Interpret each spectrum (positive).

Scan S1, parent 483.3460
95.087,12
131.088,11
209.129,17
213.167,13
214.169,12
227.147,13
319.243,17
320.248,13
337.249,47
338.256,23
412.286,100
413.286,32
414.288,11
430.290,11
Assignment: glycocholic acid, CC(CCC(=O)NCC(=O)O)C1CCC2C3C(O)CC4CC(O)CCC4(C)C3CC(O)C12C or a close isomer (C26H43NO6, [M+NH4]+). Class: Steroids and steroid derivatives. Elutes at 5.2 min.
Annotated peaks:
95.087 C7H11+
209.129 C11H17N2O2+
319.243 C24H31+ loss of C2H16N2O6
412.286 C26H38NO3+ loss of H9NO3
413.286 C23H41O6+ loss of C3H6N2
Ranked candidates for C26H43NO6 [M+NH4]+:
glycocholic acid, CC(CCC(=O)NCC(=O)O)C1CCC2C3C(O)CC4CC(O)CCC4(C)C3CC(O)C12C 48%
CC(CCC(=O)NCC(=O)O)C1CCC2C3(O)CCC4CC(O)CCC4(C)C3CC(O)C12C 9%
CC(CCC(=O)NCC(=O)O)C1CCC2C3CC(O)C4CC(O)CCC4(C)C3CC(O)C12C 6%
glycohyocholic acid, CC(CCC(=O)NCC(=O)O)C1CCC2C3C(O)C(O)C4CC(O)CCC4(C)C3CCC12C 4%
other 33%

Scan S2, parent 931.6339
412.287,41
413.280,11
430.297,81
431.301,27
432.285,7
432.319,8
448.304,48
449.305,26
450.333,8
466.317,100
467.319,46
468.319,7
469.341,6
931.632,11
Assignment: Composition C52H87N2O12+; not identified further. Class: Steroids and steroid derivatives. Elutes at 5.2 min.
Annotated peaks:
430.297 C26H40NO4+
450.333 C30H44NO2+
466.317 C26H44NO6+
931.632 C52H87N2O12+ precursor

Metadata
Listed for the study as a whole: Acropora, Porites
Mass spectrometer: maXis
Run details: transect sample: A; extract: 70% methanol; material: coral or algae tissue disc; setting: Malden island; method: maXis qTOF positive mode
Title: Southern Line Islands Coral Interactions metabolome
MassIVE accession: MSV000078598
